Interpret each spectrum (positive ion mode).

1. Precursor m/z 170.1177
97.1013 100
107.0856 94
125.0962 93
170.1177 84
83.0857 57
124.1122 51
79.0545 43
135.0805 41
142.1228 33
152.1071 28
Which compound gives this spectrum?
The ion is C9H16NO2+. Confidence 1.00. It comes off at 233 s.
Structure candidates for C9H17NO3 [M+H-H2O]+, most likely first: 9-amino-9-oxononanoic acid, NC(=O)CCCCCCCC(=O)O: 10%; not listed: 90%
Annotated peaks: m/z 79.0545 C6H7+ (C3H9NO2 lost); m/z 83.0857 C6H11+ (C3H5NO2 lost); m/z 97.1013 C7H13+ (C2H3NO2 lost); m/z 107.0856 C8H11+ (CH5NO2 lost); m/z 124.1122 C8H14N+ (CH2O2 lost); m/z 125.0962 C8H13O+ (CH3NO lost); m/z 135.0805 C9H11O+ (H2O + NH3 lost); m/z 142.1228 C8H16NO+ (CO lost); m/z 152.1071 C9H14NO+ (H2O lost); m/z 170.1177 C9H16NO2+ precursor

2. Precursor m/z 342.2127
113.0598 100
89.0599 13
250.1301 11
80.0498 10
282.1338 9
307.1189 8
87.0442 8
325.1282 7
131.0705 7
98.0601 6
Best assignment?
Ion C14H32NO8+, likely [M+NH4]+ of C14H28O8; structure open. Confidence 0.93. It comes off at 224 s.
Annotated peaks: m/z 87.0442 C4H7O2+; m/z 89.0599 C4H9O2+; m/z 113.0598 C6H9O2+; m/z 131.0705 C6H11O3+

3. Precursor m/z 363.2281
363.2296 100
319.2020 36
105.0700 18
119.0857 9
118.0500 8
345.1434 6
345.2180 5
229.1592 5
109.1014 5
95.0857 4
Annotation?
The ion is C20H31N2O4+. Confidence 0.92. It comes off at 236 s.
Annotated peaks: m/z 95.0857 C7H11+; m/z 105.0700 C8H9+; m/z 109.1014 C8H13+; m/z 118.0500 C4H8NO3+; m/z 119.0857 C9H11+; m/z 229.1592 C16H21O+ (C4H10N2O3 lost); m/z 319.2020 C18H27N2O3+ (C2H4O lost); m/z 345.2180 C20H29N2O3+ (H2O lost); m/z 363.2296 C20H31N2O4+ precursor

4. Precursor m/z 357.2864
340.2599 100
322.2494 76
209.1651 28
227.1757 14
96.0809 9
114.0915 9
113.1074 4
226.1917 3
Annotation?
The ion is C18H37N4O3+. Confidence 0.93. It comes off at 216 s.
Structure candidates, most likely first: O=C1CCCCCNC(=O)CCCCCNC(=O)CCCCCN1 as [M+NH4]+: 22%; NCCCCCC(=O)NCCCCCC(=O)NCCCCCC(N)=O as [M+H]+ (in silico): 5%; not listed: 73%
Annotated peaks: m/z 96.0809 C6H10N+; m/z 113.1074 C6H13N2+; m/z 114.0915 C6H12NO+; m/z 209.1651 C12H21N2O+ (C6H16N2O2 lost); m/z 227.1757 C12H23N2O2+ (C6H14N2O lost); m/z 322.2494 C18H32N3O2+ (H2O + NH3 lost); m/z 340.2599 C18H34N3O3+ (NH3 lost)

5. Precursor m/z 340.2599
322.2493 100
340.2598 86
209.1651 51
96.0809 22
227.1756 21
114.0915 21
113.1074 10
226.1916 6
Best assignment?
The ion is C18H34N3O3+. Likely class: Lactams. Confidence 0.99. It comes off at 219 s.
Annotated peaks: m/z 96.0809 C6H10N+; m/z 113.1074 C6H13N2+; m/z 114.0915 C6H12NO+; m/z 209.1651 C12H21N2O+ (C6H13NO2 lost); m/z 226.1916 C12H24N3O+ (C6H10O2 lost); m/z 227.1756 C12H23N2O2+ (C6H11NO lost); m/z 322.2493 C18H32N3O2+ (H2O lost); m/z 340.2598 C18H34N3O3+ precursor

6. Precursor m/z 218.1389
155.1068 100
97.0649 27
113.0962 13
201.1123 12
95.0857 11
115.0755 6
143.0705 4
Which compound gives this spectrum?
The ion is C10H20NO4+. Confidence 1.00. It comes off at 254 s.
Annotated peaks: m/z 95.0857 C7H11+ (C3H9NO4 lost); m/z 97.0649 C6H9O+ (C4H11NO3 lost); m/z 113.0962 C7H13O+ (C3H7NO3 lost); m/z 115.0755 C6H11O2+ (C4H9NO2 lost); m/z 155.1068 C9H15O2+ (CH5NO2 lost); m/z 201.1123 C10H17O4+ (NH3 lost)

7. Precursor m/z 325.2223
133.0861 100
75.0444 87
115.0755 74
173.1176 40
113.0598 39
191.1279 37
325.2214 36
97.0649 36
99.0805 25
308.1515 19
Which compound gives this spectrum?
Ion C15H33O7+, likely [M+H]+ of C15H32O7; structure open. Confidence 0.97. It comes off at 255 s.
Annotated peaks: m/z 75.0444 C3H7O2+; m/z 97.0649 C6H9O+; m/z 99.0805 C6H11O+; m/z 113.0598 C6H9O2+; m/z 115.0755 C6H11O2+; m/z 133.0861 C6H13O3+ (C9H20O4 lost); m/z 173.1176 C9H17O3+ (C6H16O4 lost); m/z 191.1279 C9H19O4+ (C6H14O3 lost); m/z 325.2214 C15H33O7+ precursor

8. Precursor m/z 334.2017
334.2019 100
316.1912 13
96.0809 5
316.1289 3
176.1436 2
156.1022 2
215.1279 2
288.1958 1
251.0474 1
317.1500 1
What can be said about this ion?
Ion C19H28NO4+, likely [M+H]+ of C19H27NO4; structure open. Confidence 0.78. It comes off at 225 s.
Annotated peaks: m/z 96.0809 C6H10N+; m/z 156.1022 C8H14NO2+ (C11H14O2 lost); m/z 176.1436 C12H18N+ (C7H10O4 lost); m/z 215.1279 C11H19O4+ (C8H9N lost); m/z 288.1958 C18H26NO2+ (CH2O2 lost); m/z 316.1912 C19H26NO3+ (H2O lost); m/z 334.2019 C19H28NO4+ precursor

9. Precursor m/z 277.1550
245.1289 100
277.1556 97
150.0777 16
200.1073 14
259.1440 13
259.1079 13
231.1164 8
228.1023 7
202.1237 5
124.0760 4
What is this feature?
The ion is C15H21N2O3+. Confidence 0.98. It comes off at 215 s.
Annotated peaks: m/z 124.0760 C7H10NO+ (C8H11NO2 lost); m/z 200.1073 C13H14NO+ (C2H7NO2 lost); m/z 202.1237 C13H16NO+ (C2H5NO2 lost); m/z 228.1023 C14H14NO2+ (CH7NO lost); m/z 245.1289 C14H17N2O2+ (CH4O lost); m/z 259.1440 C15H19N2O2+ (H2O lost); m/z 277.1556 C15H21N2O3+ precursor

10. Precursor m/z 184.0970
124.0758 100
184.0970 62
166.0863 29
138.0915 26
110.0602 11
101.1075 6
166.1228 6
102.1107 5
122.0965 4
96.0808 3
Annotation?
The ion is C9H14NO3+. Confidence 1.00. It comes off at 231 s.
Annotated peaks: m/z 110.0602 C6H8NO+ (C3H6O2 lost); m/z 122.0965 C8H12N+ (CH2O3 lost); m/z 124.0758 C7H10NO+ (C2H4O2 lost); m/z 138.0915 C8H12NO+ (CH2O2 lost); m/z 166.0863 C9H12NO2+ (H2O lost); m/z 184.0970 C9H14NO3+ precursor

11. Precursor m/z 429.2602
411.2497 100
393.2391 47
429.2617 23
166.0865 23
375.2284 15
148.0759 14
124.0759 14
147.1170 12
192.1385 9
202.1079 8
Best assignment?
Ion C21H37N2O7+, likely [M+H]+ of C21H36N2O7; structure open. Confidence 0.98. It comes off at 240 s.
Annotated peaks: m/z 124.0759 C7H10NO+; m/z 147.1170 C11H15+; m/z 148.0759 C9H10NO+; m/z 166.0865 C9H12NO2+; m/z 192.1385 C12H18NO+; m/z 202.1079 C9H16NO4+; m/z 375.2284 C21H31N2O4+ (3 H2O lost); m/z 393.2391 C21H33N2O5+ (2 H2O lost); m/z 411.2497 C21H35N2O6+ (H2O lost); m/z 429.2617 C21H37N2O7+ precursor

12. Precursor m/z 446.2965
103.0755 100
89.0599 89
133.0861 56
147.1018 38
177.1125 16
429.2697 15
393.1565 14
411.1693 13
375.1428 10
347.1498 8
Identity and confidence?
Ion C19H44NO10+, likely [M+NH4]+ of C19H40O10; structure open. Likely class: Organooxygen compounds. Confidence 0.94. It comes off at 259 s.
Structure candidates for C19H40O10 [M+NH4]+, most likely first: nonaethylene glycol monomethyl ether, COCCOCCOCCOCCOCCOCCOCCOCCOCCO: 50%; not listed: 50%
Annotated peaks: m/z 89.0599 C4H9O2+; m/z 103.0755 C5H11O2+; m/z 133.0861 C6H13O3+; m/z 147.1018 C7H15O3+; m/z 177.1125 C8H17O4+; m/z 429.2697 C19H41O10+ (NH3 lost)

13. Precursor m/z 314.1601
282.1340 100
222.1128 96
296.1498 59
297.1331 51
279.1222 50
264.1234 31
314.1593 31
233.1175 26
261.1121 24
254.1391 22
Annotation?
The ion is C15H24NO6+. Confidence 1.00. It comes off at 257 s.
Annotated peaks: m/z 222.1128 C12H16NO3+ (C3H8O3 lost); m/z 233.1175 C14H17O3+ (CH7NO3 lost); m/z 254.1391 C13H20NO4+ (C2H4O2 lost); m/z 261.1121 C15H17O4+ (2 H2O + NH3 lost); m/z 264.1234 C14H18NO4+ (CH6O2 lost); m/z 279.1222 C15H19O5+ (H2O + NH3 lost); m/z 282.1340 C14H20NO5+ (CH4O lost); m/z 296.1498 C15H22NO5+ (H2O lost); m/z 297.1331 C15H21O6+ (NH3 lost); m/z 314.1593 C15H24NO6+ precursor

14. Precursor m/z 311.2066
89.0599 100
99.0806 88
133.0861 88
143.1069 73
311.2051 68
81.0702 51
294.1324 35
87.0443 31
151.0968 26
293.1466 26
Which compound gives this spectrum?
Ion C14H31O7+, likely [M+H]+ of C14H30O7; structure open. Confidence 0.98. It comes off at 243 s.
Annotated peaks: m/z 81.0702 C6H9+; m/z 87.0443 C4H7O2+; m/z 89.0599 C4H9O2+; m/z 99.0806 C6H11O+; m/z 133.0861 C6H13O3+ (C8H18O4 lost); m/z 143.1069 C8H15O2+ (C6H16O5 lost); m/z 151.0968 C6H15O4+ (C8H16O3 lost); m/z 311.2051 C14H31O7+ precursor

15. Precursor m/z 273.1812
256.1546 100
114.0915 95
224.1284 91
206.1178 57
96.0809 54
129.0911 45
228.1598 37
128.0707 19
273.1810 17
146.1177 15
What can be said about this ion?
Ion C13H25N2O4+, likely [M+H]+ of C13H24N2O4; structure open. Likely class: Fatty Acyls. Confidence 0.97. It comes off at 246 s.
Structure candidates for C13H24N2O4 [M+H]+, most likely first: COC(=O)CCCCCNC(=O)CCCCC(N)=O (in silico): 19%; not listed: 81%
Annotated peaks: m/z 96.0809 C6H10N+ (C7H15NO4 lost); m/z 114.0915 C6H12NO+ (C7H13NO3 lost); m/z 128.0707 C6H10NO2+ (C7H15NO2 lost); m/z 129.0911 C7H13O2+ (C6H12N2O2 lost); m/z 146.1177 C7H16NO2+ (C6H9NO2 lost); m/z 206.1178 C12H16NO2+ (CH9NO2 lost); m/z 224.1284 C12H18NO3+ (CH7NO lost); m/z 228.1598 C12H22NO3+ (CH3NO lost); m/z 256.1546 C13H22NO4+ (NH3 lost); m/z 273.1810 C13H25N2O4+ precursor

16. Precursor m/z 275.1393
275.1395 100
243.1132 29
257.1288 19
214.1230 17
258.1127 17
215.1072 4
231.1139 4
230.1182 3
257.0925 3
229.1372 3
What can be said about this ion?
The ion is C15H19N2O3+. Confidence 0.99. It comes off at 223 s.
Annotated peaks: m/z 214.1230 C14H16NO+ (CH3NO2 lost); m/z 215.1072 C14H15O2+ (CH4N2O lost); m/z 230.1182 C14H16NO2+ (CH3NO lost); m/z 231.1139 C13H15N2O2+ (C2H4O lost); m/z 243.1132 C14H15N2O2+ (CH4O lost); m/z 257.1288 C15H17N2O2+ (H2O lost); m/z 258.1127 C15H16NO3+ (NH3 lost); m/z 275.1395 C15H19N2O3+ precursor

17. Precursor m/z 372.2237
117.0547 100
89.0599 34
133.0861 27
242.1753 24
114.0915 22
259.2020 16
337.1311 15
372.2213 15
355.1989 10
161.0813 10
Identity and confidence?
The ion is C15H34NO9+. Likely class: Carboxylic acids and derivatives. Confidence 1.00. It comes off at 239 s.
Annotated peaks: m/z 89.0599 C4H9O2+; m/z 117.0547 C5H9O3+; m/z 133.0861 C6H13O3+; m/z 161.0813 C7H13O4+; m/z 242.1753 C13H24NO3+ (C2H10O6 lost); m/z 372.2213 C15H34NO9+ precursor

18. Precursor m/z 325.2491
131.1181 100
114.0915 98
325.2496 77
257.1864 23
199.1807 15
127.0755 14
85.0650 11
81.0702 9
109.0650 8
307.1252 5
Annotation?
The ion is C18H33N2O3+. Confidence 1.00. It comes off at 240 s.
Annotated peaks: m/z 81.0702 C6H9+; m/z 85.0650 C5H9O+; m/z 109.0650 C7H9O+; m/z 114.0915 C6H12NO+; m/z 127.0755 C7H11O2+ (C11H22N2O lost); m/z 131.1181 C6H15N2O+ (C12H18O2 lost); m/z 199.1807 C11H23N2O+ (C7H10O2 lost); m/z 257.1864 C13H25N2O3+ (C5H8 lost); m/z 325.2496 C18H33N2O3+ precursor

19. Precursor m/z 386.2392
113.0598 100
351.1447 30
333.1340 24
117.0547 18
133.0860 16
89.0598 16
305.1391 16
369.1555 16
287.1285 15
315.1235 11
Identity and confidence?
Ion C16H36NO9+, likely [M+NH4]+ of C16H32O9; structure open. Confidence 0.94. It comes off at 241 s.
Annotated peaks: m/z 89.0598 C4H9O2+; m/z 113.0598 C6H9O2+; m/z 117.0547 C5H9O3+; m/z 133.0860 C6H13O3+

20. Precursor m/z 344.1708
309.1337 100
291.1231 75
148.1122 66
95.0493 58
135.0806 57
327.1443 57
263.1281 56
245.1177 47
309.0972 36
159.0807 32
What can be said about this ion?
The ion is C16H26NO7+. Confidence 1.00. It comes off at 222 s.
Annotated peaks: m/z 95.0493 C6H7O+; m/z 135.0806 C9H11O+; m/z 159.0807 C11H11O+ (C5H15NO6 lost); m/z 245.1177 C15H17O3+ (CH9NO4 lost); m/z 263.1281 C15H19O4+ (CH7NO3 lost); m/z 291.1231 C16H19O5+ (2 H2O + NH3 lost); m/z 309.1337 C16H21O6+ (H2O + NH3 lost); m/z 327.1443 C16H23O7+ (NH3 lost)

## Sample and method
Source given for the study: Ocean Environmental Samples
Instrument: Q Exactive
Method: Q Exactive
Data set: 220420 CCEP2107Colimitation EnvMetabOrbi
Keywords: Ocean
Repository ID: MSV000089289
